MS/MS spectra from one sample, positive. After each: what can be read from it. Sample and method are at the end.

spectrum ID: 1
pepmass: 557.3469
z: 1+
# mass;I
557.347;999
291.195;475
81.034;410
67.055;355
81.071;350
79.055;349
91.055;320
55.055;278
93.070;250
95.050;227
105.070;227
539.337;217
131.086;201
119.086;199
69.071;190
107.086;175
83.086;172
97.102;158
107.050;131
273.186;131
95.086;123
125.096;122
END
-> Ion formula C33H49O7+; adduct and structure open. Confidence 0.93. Collision energy 27.5.
Peak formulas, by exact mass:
  55.055: C4H7+
  67.055: C5H7+
  69.071: C5H9+
  79.055: C6H7+
  81.034: C5H5O+
  81.071: C6H9+
  83.086: C6H11+
  91.055: C7H7+
  93.070: C7H9+
  95.050: C6H7O+
  95.086: C7H11+
  97.102: C7H13+
  105.070: C8H9+
  107.050: C7H7O+
  107.086: C8H11+
  119.086: C9H11+
  125.096: C8H13O+
  131.086: C10H11+
  273.186: C18H25O2+
  291.195: C18H27O3+
  539.337: C33H47O6+ (H2O lost)
  557.347: precursor

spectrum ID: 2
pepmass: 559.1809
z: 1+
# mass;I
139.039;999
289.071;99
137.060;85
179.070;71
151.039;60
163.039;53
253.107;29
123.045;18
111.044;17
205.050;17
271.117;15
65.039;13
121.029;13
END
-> Best ion formula, uncertain: C28H31O12+. Confidence 0.55. Collision energy 27.5.
Peak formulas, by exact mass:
  137.060: C8H9O2+
  139.039: C7H7O3+
  151.039: C8H7O3+
  163.039: C9H7O3+
  179.070: C10H11O3+
  289.071: C15H13O6+

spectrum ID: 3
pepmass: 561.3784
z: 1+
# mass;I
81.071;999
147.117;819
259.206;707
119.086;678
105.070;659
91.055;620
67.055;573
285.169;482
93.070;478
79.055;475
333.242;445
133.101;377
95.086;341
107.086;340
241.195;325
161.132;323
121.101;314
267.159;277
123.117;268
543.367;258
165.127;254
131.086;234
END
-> Ion formula C33H53O7+; adduct and structure open. Confidence 0.98. Collision energy 27.5.
Peak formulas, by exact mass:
  67.055: C5H7+
  79.055: C6H7+
  81.071: C6H9+
  91.055: C7H7+
  93.070: C7H9+
  95.086: C7H11+
  105.070: C8H9+
  107.086: C8H11+
  119.086: C9H11+
  121.101: C9H13+
  123.117: C9H15+
  131.086: C10H11+
  133.101: C10H13+
  147.117: C11H15+
  161.132: C12H17+
  165.127: C11H17O+
  241.195: C18H25+
  259.206: C18H27O+
  267.159: C15H23O4+
  285.169: C15H25O5+
  333.242: C21H33O3+
  543.367: C33H51O6+ (H2O lost)

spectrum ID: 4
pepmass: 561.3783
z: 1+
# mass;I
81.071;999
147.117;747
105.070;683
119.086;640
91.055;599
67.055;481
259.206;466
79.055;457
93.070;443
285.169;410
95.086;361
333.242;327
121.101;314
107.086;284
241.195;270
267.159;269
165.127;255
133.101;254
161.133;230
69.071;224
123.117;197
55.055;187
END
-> Ion formula C33H53O7+; adduct and structure open. Confidence 0.98. Collision energy 27.5.
Peak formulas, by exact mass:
  55.055: C4H7+
  67.055: C5H7+
  69.071: C5H9+
  79.055: C6H7+
  81.071: C6H9+
  91.055: C7H7+
  93.070: C7H9+
  95.086: C7H11+
  105.070: C8H9+
  107.086: C8H11+
  119.086: C9H11+
  121.101: C9H13+
  123.117: C9H15+
  133.101: C10H13+
  147.117: C11H15+
  161.133: C12H17+
  165.127: C11H17O+
  241.195: C18H25+
  259.206: C18H27O+
  267.159: C15H23O4+
  285.169: C15H25O5+
  333.242: C21H33O3+

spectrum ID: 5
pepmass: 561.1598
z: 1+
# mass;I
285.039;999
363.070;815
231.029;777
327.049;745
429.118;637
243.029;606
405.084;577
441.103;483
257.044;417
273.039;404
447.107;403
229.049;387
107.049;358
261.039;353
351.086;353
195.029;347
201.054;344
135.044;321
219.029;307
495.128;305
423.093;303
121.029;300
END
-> Ion formula C27H29O13+; adduct and structure open. Confidence 0.99. Collision energy 27.5.
Peak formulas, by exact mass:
  107.049: C7H7O+
  121.029: C7H5O2+
  135.044: C8H7O2+
  195.029: C9H7O5+
  201.054: C12H9O3+
  219.029: C11H7O5+
  229.049: C13H9O4+
  231.029: C12H7O5+
  243.029: C13H7O5+
  257.044: C14H9O5+
  261.039: C13H9O6+
  273.039: C14H9O6+
  285.039: C15H9O6+
  327.049: C17H11O7+
  351.086: C20H15O6+
  363.070: C17H15O9+ (C10H14O4 lost)
  423.093: C19H19O11+ (C8H10O2 lost)
  429.118: C22H21O9+ (C5H8O4 lost)
  441.103: C19H21O12+ (C8H8O lost)
  447.107: C25H19O8+ (C2H10O5 lost)
  495.128: C26H23O10+ (CH6O3 lost)

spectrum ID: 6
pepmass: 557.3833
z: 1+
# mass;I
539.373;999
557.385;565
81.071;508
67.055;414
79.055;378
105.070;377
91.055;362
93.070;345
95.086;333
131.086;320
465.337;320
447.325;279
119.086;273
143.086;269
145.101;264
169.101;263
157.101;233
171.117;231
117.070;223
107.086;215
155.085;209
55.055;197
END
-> Ion formula C34H53O6+; adduct and structure open. Confidence 1.00. Collision energy 27.5.
Peak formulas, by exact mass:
  55.055: C4H7+
  67.055: C5H7+
  79.055: C6H7+
  81.071: C6H9+
  91.055: C7H7+
  93.070: C7H9+
  95.086: C7H11+
  105.070: C8H9+
  107.086: C8H11+
  117.070: C9H9+
  119.086: C9H11+
  131.086: C10H11+
  143.086: C11H11+
  145.101: C11H13+
  155.085: C12H11+
  157.101: C12H13+
  169.101: C13H13+
  171.117: C13H15+
  447.325: C31H43O2+ (C3H10O4 lost)
  465.337: C31H45O3+ (C3H8O3 lost)
  539.373: C34H51O5+ (H2O lost)
  557.385: precursor

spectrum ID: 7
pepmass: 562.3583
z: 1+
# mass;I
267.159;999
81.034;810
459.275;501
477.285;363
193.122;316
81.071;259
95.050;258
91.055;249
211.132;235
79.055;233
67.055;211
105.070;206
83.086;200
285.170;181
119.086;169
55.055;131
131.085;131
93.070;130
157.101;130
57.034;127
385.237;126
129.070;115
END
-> Ion C28H52NO10+, likely [M+NH4]+ of C28H48O10; structure open. Confidence 0.98. Collision energy 27.5.
Peak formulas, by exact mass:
  55.055: C4H7+
  57.034: C3H5O+
  67.055: C5H7+
  79.055: C6H7+
  81.034: C5H5O+
  81.071: C6H9+
  83.086: C6H11+
  91.055: C7H7+
  93.070: C7H9+
  95.050: C6H7O+
  105.070: C8H9+
  119.086: C9H11+
  129.070: C10H9+
  131.085: C10H11+
  157.101: C12H13+
  193.122: C12H17O2+
  211.132: C12H19O3+
  267.159: C15H23O4+
  285.170: C15H25O5+
  459.275: C27H39O6+ (CH13NO4 lost)
  477.285: C27H41O7+ (CH11NO3 lost)

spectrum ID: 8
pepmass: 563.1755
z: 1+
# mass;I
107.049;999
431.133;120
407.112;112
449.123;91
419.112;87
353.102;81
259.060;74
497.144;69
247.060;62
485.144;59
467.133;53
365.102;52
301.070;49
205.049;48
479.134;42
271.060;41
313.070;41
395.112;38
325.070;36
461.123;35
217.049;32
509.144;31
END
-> Ion formula C27H31O13+; adduct and structure open. Confidence 0.98. Collision energy 27.5.
Peak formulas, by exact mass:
  107.049: C7H7O+
  205.049: C11H9O4+
  247.060: C13H11O5+
  259.060: C14H11O5+
  271.060: C15H11O5+
  301.070: C16H13O6+
  313.070: C17H13O6+
  353.102: C20H17O6+
  365.102: C21H17O6+ (C6H14O7 lost)
  419.112: C24H19O7+ (C3H12O6 lost)
  431.133: C22H23O9+ (C5H8O4 lost)
  449.123: C25H21O8+ (C2H10O5 lost)
  467.133: C25H23O9+ (C2H8O4 lost)
  479.134: C26H23O9+ (CH8O4 lost)
  485.144: C25H25O10+ (C2H6O3 lost)
  497.144: C26H25O10+ (CH6O3 lost)

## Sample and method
Source given for the study: Morella rubra
Mass spectrometer: Q Exactive
Study: Reference metabolome of Morella rubra, several tissues, redundant spectra removed
